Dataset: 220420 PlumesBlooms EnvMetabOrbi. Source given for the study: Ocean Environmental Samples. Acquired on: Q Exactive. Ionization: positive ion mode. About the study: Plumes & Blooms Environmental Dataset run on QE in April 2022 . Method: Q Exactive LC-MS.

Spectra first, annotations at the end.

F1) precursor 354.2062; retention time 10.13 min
95.086: 33 C7H11+
109.101: 23 C8H13+
119.086: 31 C9H11+
121.101: 25 C9H13+
166.050: 27 C8H8NO3+
238.085: 22
252.102: 24 C16H14NO2+
253.111: 33
254.117: 43
266.119: 64 C17H16NO2+ (loss of C5H12O)
280.133: 24 C18H18NO2+ (loss of C4H10O)
287.164: 22 C18H23O3+ (loss of C4H5N)
290.191: 43 C21H24N+ (loss of CH2O2 + H2O)
294.150: 33 C19H20NO2+ (loss of C3H8O)
308.201: 113 C21H26NO+ (loss of CH2O2)
318.186: 31 C22H24NO+ (loss of 2 H2O)
319.191: 20
319.227: 28
336.196: 502 C22H26NO2+ (loss of H2O)
336.231: 28
336.327: 21
354.207: 999 C22H28NO3+ (precursor)
F2) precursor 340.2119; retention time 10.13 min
109.101: 20
115.039: 94 C5H7O3+
121.101: 18
151.039: 88 C8H7O3+
179.107: 62 C11H15O2+
183.065: 122 C9H11O4+
187.148: 23
189.092: 31
189.128: 98 C13H17O+
203.108: 21
203.143: 62 C14H19O+
207.102: 358 C12H15O3+
209.154: 85 C13H21O2+
231.138: 366 C15H19O2+
235.097: 94
239.128: 999 C13H19O4+
245.154: 31
247.170: 24
249.149: 191 C15H21O3+ (loss of C3H9NO2)
263.165: 187 C16H23O3+ (loss of C2H7NO2)
291.159: 513 C17H23O4+ (loss of CH7NO)
323.186: 460 C18H27O5+ (loss of NH3)
F3) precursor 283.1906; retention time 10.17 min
81.071: 74
83.087: 34
93.071: 46
95.087: 97
97.066: 41
105.071: 23
107.086: 49 C8H11+
109.103: 66
119.086: 25
121.101: 113 C9H13+
123.117: 33
133.101: 44 C10H13+
135.117: 61 C10H15+
147.117: 59 C11H15+
149.133: 28
153.091: 24
195.102: 999 C11H15O3+ (loss of C5H12O)
229.195: 52
247.206: 64
251.164: 957 C15H23O3+ (loss of CH4O)
265.216: 286
283.188: 281 C16H27O4+ (precursor)
F4) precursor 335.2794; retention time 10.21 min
81.070: 15
83.086: 18
85.065: 20
85.101: 173 C6H13+
87.044: 19
89.060: 999
95.086: 22
107.070: 54 C4H11O3+
107.086: 19
109.101: 20
119.086: 14
133.086: 418
151.097: 80 C6H15O4+
177.112: 65
195.123: 367 C8H19O5+
275.165: 18
275.203: 15
285.186: 15
289.215: 26
290.183: 19
303.196: 31
317.212: 22
F5) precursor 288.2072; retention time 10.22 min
81.070: 43 C6H9+
83.086: 37
88.076: 23
95.086: 114 C7H11+
106.087: 22
109.101: 46 C8H13+
120.056: 999 C6H6N3+
151.149: 40
169.159: 14
211.053: 23
243.175: 15
252.092: 17
270.157: 11
288.207: 248 C17H26N3O+ (precursor)
F6) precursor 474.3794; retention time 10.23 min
81.070: 105 C6H9+
83.086: 52 C6H11+
89.060: 61
95.086: 136 C7H11+
97.101: 56 C7H13+
107.086: 78 C8H11+
109.101: 142 C8H13+
119.086: 51 C9H11+
121.101: 64 C9H13+
123.117: 72 C9H15+
144.102: 81 C7H14NO2+
145.101: 67 C11H13+
149.096: 67 C10H13O+
155.011: 77
167.107: 58 C10H15O2+
170.154: 57 C10H20NO+
236.150: 752 C10H22NO5+
250.178: 129
285.243: 999 C17H33O3+
421.229: 114
456.369: 330 C26H50NO5+ (loss of H2O)
474.380: 792 C26H52NO6+ (precursor)
F7) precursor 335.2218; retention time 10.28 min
95.084: 34
107.084: 36
109.100: 33
121.100: 36
137.096: 82 C9H13O+
147.117: 66 C11H15+
149.060: 33
165.091: 53 C10H13O2+
181.123: 109 C11H17O2+
209.117: 54 C12H17O3+
219.139: 35
221.118: 52 C13H17O3+
233.154: 258 C15H21O2+
257.190: 229 C18H25O+ (loss of C2H6O3)
261.185: 206 C17H25O2+ (loss of C3H6O2)
271.206: 34
275.165: 999 C17H23O3+ (loss of C3H8O)
275.199: 56
289.217: 398 C19H29O2+ (loss of CH2O2)
299.201: 304 C20H27O2+ (loss of 2 H2O)
317.212: 923 C20H29O3+ (loss of H2O)
335.223: 180 C20H31O4+ (precursor)
F8) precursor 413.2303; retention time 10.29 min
83.086: 234 C6H11+
98.984: 182 H4O4P+
101.096: 164 C6H13O+
109.101: 26
110.984: 38
125.000: 95 C2H6O4P+
128.107: 27
133.101: 23
138.979: 359 C2H4O5P+
156.990: 999 C2H6O6P+
164.995: 36
183.005: 81 C4H8O6P+
213.053: 522 C6H14O6P+
226.116: 21
239.069: 55 C8H16O6P+
257.079: 85 C8H18O7P+
262.189: 54
263.164: 22
264.168: 42
313.142: 394 C12H26O7P+
350.242: 91
413.225: 55
F9) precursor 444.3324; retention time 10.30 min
81.070: 49 C6H9+
89.060: 366
93.070: 59 C7H9+
97.101: 29
121.065: 279 C8H9O+
121.101: 159 C9H13+
133.086: 275
139.112: 293 C9H15O+
147.081: 48 C10H11O+
149.096: 39
165.091: 223 C10H13O2+
177.113: 38
185.117: 313 C10H17O3+
199.073: 56
203.128: 999 C10H19O4+
209.117: 92 C12H17O3+
233.190: 79 C16H25O+
277.217: 92
299.162: 42
315.181: 534 C16H27O6+
315.253: 42 C18H35O4+
427.306: 160 C24H43O6+ (loss of NH3)
F10) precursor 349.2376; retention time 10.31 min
81.070: 159 C6H9+
83.049: 163 C5H7O+
93.070: 152 C7H9+
95.049: 124 C6H7O+
107.086: 189 C8H11+
109.101: 999 C8H13+
119.086: 160 C9H11+
123.117: 256 C9H15+
133.101: 547 C10H13+
135.117: 194 C10H15+
143.086: 164 C11H11+
147.081: 238 C10H11O+
151.112: 217 C10H15O+
161.096: 658 C11H13O+
179.107: 138 C11H15O2+
189.091: 548 C12H13O2+
193.159: 124 C13H21O+
207.102: 437 C12H15O3+
225.112: 445 C12H17O4+
263.164: 225 C16H23O3+ (loss of C5H10O)
331.227: 145 C21H31O3+ (loss of H2O)
349.238: 170 C21H33O4+ (precursor)
F11) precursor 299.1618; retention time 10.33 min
81.070: 24
83.086: 309 C6H11+
95.086: 19
97.101: 12
98.984: 166 H4O4P+
101.096: 365 C6H13O+
109.101: 18
119.086: 12
123.117: 11
125.000: 58
133.101: 20
143.011: 162 C2H8O5P+
155.086: 18
159.117: 16
197.133: 24
199.073: 999 C6H16O5P+
211.148: 46
225.089: 18
243.100: 24 C8H20O6P+ (loss of C4H8)
253.196: 102
267.139: 11
299.163: 381 C12H28O6P+ (precursor)
F12) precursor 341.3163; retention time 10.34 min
130.159: 18
142.159: 407 C9H20N+
158.154: 13
170.154: 413 C10H20NO+
172.170: 476 C10H22NO+
184.170: 50 C11H22NO+
211.181: 12
212.165: 958 C12H22NO2+
313.321: 999 C19H41N2O+ (loss of CO)
341.316: 137 C20H41N2O2+ (precursor)
F13) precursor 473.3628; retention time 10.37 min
81.070: 17
95.086: 22
97.101: 15
107.086: 19
109.065: 13
109.101: 15
121.065: 12
121.102: 13
123.117: 14
131.086: 13
133.101: 16
135.117: 17
137.096: 19
147.081: 12
151.075: 12
161.097: 17
173.097: 15
203.127: 14
237.185: 999 C15H25O2+
428.246: 26
458.125: 17
473.367: 107 C30H49O4+ (precursor)
F14) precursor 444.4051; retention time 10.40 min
81.070: 53 C6H9+
83.049: 11
93.070: 30
95.086: 23
97.065: 24
97.101: 25
98.096: 11
107.086: 12
111.117: 25
121.101: 176 C9H13+
126.091: 26
127.095: 10
131.086: 15
139.112: 316 C9H15O+
149.096: 32
157.123: 19
167.107: 19
185.117: 334 C10H17O3+
203.128: 999 C10H19O4+
315.254: 41 C18H35O4+
427.245: 38
F15) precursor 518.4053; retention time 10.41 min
79.054: 10
81.070: 10
86.097: 31
93.070: 10
95.049: 9
95.086: 21
104.107: 915 C5H14NO+
109.065: 12
109.101: 18
119.086: 12
121.101: 13
123.081: 10
132.102: 166 C6H14NO2+
145.102: 9
149.096: 9
157.101: 11
327.291: 11
518.406: 999 C28H56NO7+ (precursor)
F16) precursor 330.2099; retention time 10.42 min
90.055: 134 C3H8NO2+
91.054: 144 C7H7+
93.070: 40 C7H9+
95.086: 30
102.091: 74 C5H12NO+
109.101: 30
113.042: 34
127.058: 62 C7H11S+
135.117: 107 C10H15+
149.023: 86
157.105: 33
169.105: 999 C10H17S+
186.131: 130 C10H20NS+
197.099: 28
215.110: 43 C11H19O2S+
229.126: 447 C12H21O2S+
246.153: 234 C12H24NO2S+ (loss of C5H8O)
263.201: 32
270.189: 337 C15H28NOS+ (loss of C2H4O2)
288.233: 55
298.183: 32
330.211: 66 C17H32NO3S+ (precursor)
F17) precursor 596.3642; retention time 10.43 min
81.034: 481 C5H5O+
81.070: 117 C6H9+
83.086: 53 C6H11+
85.028: 45 C4H5O2+
85.101: 65 C6H13+
89.060: 50 C4H9O2+
95.086: 207 C7H11+
97.029: 104 C5H5O2+
97.101: 69 C7H13+
99.044: 66 C5H7O2+
107.086: 47 C8H11+
109.029: 999 C6H5O2+
109.101: 155 C8H13+
123.117: 68 C9H15+
127.039: 672 C6H7O3+
139.039: 54 C7H7O3+
149.096: 52 C10H13O+
169.050: 76 C8H9O4+
211.206: 214 C14H27O+
229.071: 887 C10H13O6+
397.259: 286
457.280: 67
F18) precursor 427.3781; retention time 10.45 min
79.055: 17
81.070: 95 C6H9+
83.049: 17
93.070: 53 C7H9+
95.086: 36
97.065: 42 C6H9O+
97.101: 43 C7H13+
98.097: 23
107.086: 25
111.117: 35
119.086: 12
121.101: 247 C9H13+
126.091: 24
131.086: 24
139.112: 445 C9H15O+
149.096: 50 C10H13O+
157.123: 22
167.107: 24
185.117: 283 C10H17O3+
203.128: 999 C10H19O4+
324.327: 151
410.246: 12
F19) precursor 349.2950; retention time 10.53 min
81.070: 10
83.086: 16
85.101: 198 C6H13+
87.044: 14
89.060: 999
95.086: 16
97.101: 31
99.117: 15
105.070: 12
107.070: 54 C4H11O3+
109.101: 21
123.117: 17
133.086: 399
151.097: 67 C6H15O4+
151.109: 10
177.113: 65
195.123: 215 C8H19O5+
235.133: 16
247.170: 195
317.212: 21
349.296: 73 C19H41O5+ (precursor)
F20) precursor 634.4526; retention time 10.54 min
85.101: 181 C6H13+
87.044: 220 C4H7O2+
89.060: 999 C4H9O2+
93.070: 63 C7H9+
109.101: 61
119.086: 61 C9H11+
121.065: 272 C8H9O+
133.086: 665 C6H13O3+
135.080: 114 C9H11O+
147.081: 158 C10H11O+
149.096: 127 C10H13O+
163.112: 92 C11H15O+
165.091: 121 C10H13O2+
177.113: 193 C8H17O4+
191.106: 57 C12H15O2+
247.205: 260
291.232: 399 C19H31O2+
313.673: 57
335.258: 59 C21H35O3+
491.283: 81
617.424: 143
634.452: 66 C33H64NO10+ (precursor)
F21) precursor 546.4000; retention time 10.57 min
85.101: 208 C6H13+
87.044: 112 C4H7O2+
89.060: 999
93.070: 50 C7H9+
104.107: 114
121.065: 379 C8H9O+
131.070: 39
133.086: 735
135.081: 64 C9H11O+
147.081: 145 C10H11O+
149.097: 92 C10H13O+
163.112: 53 C11H15O+
165.091: 240 C10H13O2+
177.112: 195
191.106: 42 C12H15O2+
209.118: 116 C12H17O3+
247.206: 260 C17H27O+
291.232: 385 C19H31O2+
315.180: 37
335.259: 88
403.233: 205 C20H35O8+
529.374: 199 C29H53O8+ (loss of NH3)
F22) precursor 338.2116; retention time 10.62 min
81.070: 13
91.889: 14
109.101: 18
134.060: 40 C8H8NO+
159.116: 13
187.149: 40 C14H19+
232.113: 14
234.128: 12
238.159: 21
246.127: 35
252.139: 20
260.144: 12
264.176: 22
272.144: 13
279.198: 19
287.168: 24
292.207: 45 C21H26N+ (loss of CH2O2)
294.222: 999 C21H28N+ (loss of CO2)
302.191: 159 C22H24N+ (loss of 2 H2O)
302.223: 13
320.201: 548 C22H26NO+ (loss of H2O)
338.212: 458 C22H28NO2+ (precursor)
F23) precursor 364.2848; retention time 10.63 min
81.070: 11
85.101: 19
86.060: 55 C4H8NO+
87.044: 12
95.086: 13
97.065: 12
98.097: 204 C6H12N+
101.060: 28
103.039: 14
116.107: 165 C6H14NO+
126.091: 47 C7H12NO+
144.102: 999 C7H14NO2+
192.139: 13
220.133: 18
238.144: 17
241.217: 22
287.203: 29
318.280: 73 C21H36NO+ (loss of CH2O2)
319.230: 24
336.290: 86 C21H38NO2+ (loss of CO)
346.275: 184 C22H36NO2+ (loss of H2O)
364.286: 46 C22H38NO3+ (precursor)
F24) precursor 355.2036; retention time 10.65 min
85.101: 102 C6H13+
175.016: 999 C6H8O4P+
187.016: 49 C7H8O4P+
229.063: 661 C10H14O4P+
301.157: 41 C15H26O4P+ (loss of C4H6)
355.204: 890 C19H32O4P+ (precursor)
F25) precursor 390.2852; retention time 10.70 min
81.070: 35
83.049: 159 C5H7O+
93.070: 33
95.085: 45 C7H11+
97.065: 106 C6H9O+
97.101: 40 C7H13+
101.060: 180 C5H9O2+
107.086: 46 C8H11+
111.044: 999 C6H7O2+
115.075: 392 C6H11O2+
121.101: 48 C9H13+
129.055: 392 C6H9O3+
143.070: 600 C7H11O3+
147.065: 88 C6H11O4+
161.081: 496 C7H13O4+
163.148: 182 C12H19+
181.159: 167 C12H21O+
213.185: 145 C13H25O2+
309.206: 77 C18H29O4+ (loss of C2H11NO2)
327.218: 55 C18H31O5+ (loss of C2H9NO)
341.231: 54
359.242: 93

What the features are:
F1 (354.2062): Composition C22H28NO3+; not identified further.
F2 (340.2119): Likely formula C18H26O5 ([M+NH4]+, ion C18H30NO5+). Confidence 0.99.
F3 (283.1906): Likely formula C16H26O4 ([M+H]+, ion C16H27O4+).
F4 (335.2794): Likely formula C18H38O5 ([M+H]+, ion C18H39O5+). Class: Organooxygen compounds. Confidence 0.98.
Chance of each structure for C18H38O5 [M+H]+: 2-[2-[2-(2-decoxyethoxy)ethoxy]ethoxy]ethanol, CCCCCCCCCCOCCOCCOCCOCCO, p=30%; 2-[2-[2-[2-(3-methylnonoxy)ethoxy]ethoxy]ethoxy]ethanol, CCCCCCC(C)CCOCCOCCOCCOCCO, p=7%; 2-[2-[2-[2-(8-methylnonoxy)ethoxy]ethoxy]ethoxy]ethanol, CC(C)CCCCCCCOCCOCCOCCOCCO, p=6%; 2-[2-[2-[2-(7-methylnonoxy)ethoxy]ethoxy]ethoxy]ethanol, CCC(C)CCCCCCOCCOCCOCCOCCO, p=3%; other, p=54%
F5 (288.2072): Likely formula C17H25N3O ([M+H]+, ion C17H26N3O+). Class: Benzotriazoles. Confidence 0.89.
Chance of each structure for C17H25N3O [M+H]+: 1-(benzotriazol-1-yl)undecan-1-one, CCCCCCCCCCC(=O)n1nnc2ccccc21, p=29%; other, p=71%
F6 (474.3794): Level 3: LDGTS 16:0 | C26H51NO6 | [M+H]+.
F7 (335.2218): Composition C20H31O4+; not identified further. Confidence 1.00.
F8 (413.2303): Likely formula C18H37O8P ([M+H]+, ion C18H38O8P+).
Chance of each structure for C18H37O8P [M+H]+: CCCCOCCOP(=O)(OCCOCCCC)OCC(=O)OCCCC (in silico), p=17%; other, p=83%
F9 (444.3324): Likely formula C24H42O6 ([M+NH4]+, ion C24H46NO6+).
F10 (349.2376): Composition C21H33O4+; not identified further. Confidence 1.00.
F11 (299.1618): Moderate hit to Bis(2-butoxyethyl) hydrogen phosphate, C(CCC)OCCOP(=O)(O)OCCOCCCC; C12H27O6P as [M+H]+. The formula is firmer than the structure.
F12 (341.3163): Composition C20H41N2O2+; not identified further. Confidence 1.00.
F13 (473.3628): Composition C30H49O4+; not identified further.
F14 (444.4051): Likely formula C26H50O4 ([M+NH4]+, ion C26H54NO4+). Class: Fatty Acyls. Confidence 0.93.
Chance of each structure for C26H50O4 [M+NH4]+: bis (2ethylhexyl) sebacate, CCCCC(CC)COC(=O)CCCCCCCCC(=O)OCC(CC)CCCC, p=22%; Dioctyl sebacate, CCCCCCCCOC(=O)CCCCCCCCC(=O)OCCCCCCCC, p=8%; other, p=70%
F15 (518.4053): Composition C28H56NO7+; not identified further.
F16 (330.2099): Likely formula C17H31NO3S ([M+H]+, ion C17H32NO3S+). Confidence 0.91.
F17 (596.3642): Likely formula C28H50O12 ([M+NH4]+, ion C28H54NO12+). Class: Saccharolipids.
Chance of each structure for C28H50O12 [M+NH4]+: Ustilipid F3, CCCCCCCCCCCCCC(=O)OC1C(OC(C)=O)C(CO)OC(OCC(O)C(O)CO)C1OC(C)=O, p=7%; CCCCCCCCCCCCCC(=O)OC1C(O)C(COC(C)=O)OC(OCC(O)C(O)CO)C1OC(C)=O (in silico), p=3%; other, p=90%
F18 (427.3781): Likely formula C26H50O4 ([M+H]+, ion C26H51O4+). Class: Fatty Acyls. Confidence 0.99.
Chance of each structure for C26H50O4 [M+H]+: bis (2ethylhexyl) sebacate, CCCCC(CC)COC(=O)CCCCCCCCC(=O)OCC(CC)CCCC, p=23%; Dioctyl sebacate, CCCCCCCCOC(=O)CCCCCCCCC(=O)OCCCCCCCC, p=9%; 10-O-(2-ethylhexyl) 1-O-octyl decanedioate, CCCCCCCCOC(=O)CCCCCCCCC(=O)OCC(CC)CCCC, p=5%; bis(6-methylheptyl) decanedioate, CC(C)CCCCCOC(=O)CCCCCCCCC(=O)OCCCCCC(C)C, p=4%; other, p=59%
F19 (349.2950): Likely formula C19H40O5 ([M+H]+, ion C19H41O5+). Class: Organooxygen compounds. Confidence 0.99.
Chance of each structure for C19H40O5 [M+H]+: 2-[2-[2-(2-undecoxyethoxy)ethoxy]ethoxy]ethanol, CCCCCCCCCCCOCCOCCOCCOCCO, p=43%; 2-[2-[2-[2-(3-methyldecoxy)ethoxy]ethoxy]ethoxy]ethanol, CCCCCCCC(C)CCOCCOCCOCCOCCO, p=6%; 2-[2-[2-[2-(2-methyldecoxy)ethoxy]ethoxy]ethoxy]ethanol, CCCCCCCCC(C)COCCOCCOCCOCCO, p=5%; 2-[2-[2-[2-(9-methyldecoxy)ethoxy]ethoxy]ethoxy]ethanol, CC(C)CCCCCCCCOCCOCCOCCOCCO, p=4%; 2-[2-[2-[2-(4-methyldecoxy)ethoxy]ethoxy]ethoxy]ethanol, CCCCCCC(C)CCCOCCOCCOCCOCCO, p=3%; other, p=39%
F20 (634.4526): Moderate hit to Nonoxynol-9, CCCCCCCCCc1ccc(OCCOCCOCCOCCOCCOCCOCCOCCOCCO)cc1; C33H60O10 as [M+NH4]+. The formula is firmer than the structure. Compound class: Phenol ethers.
F21 (546.4000): Composition C29H56NO8+; not identified further. Class: Benzene and substituted derivatives. Confidence 1.00.
F22 (338.2116): Composition C22H28NO2+; not identified further. Confidence 1.00.
F23 (364.2848): Composition C22H38NO3+; not identified further.
F24 (355.2036): Likely formula C19H31O4P ([M+H]+, ion C19H32O4P+). Class: Organic phosphoric acids and derivatives. Confidence 0.93.
F25 (390.2852): Likely formula C20H36O6 ([M+NH4]+, ion C20H40NO6+). Class: Fatty Acyls.
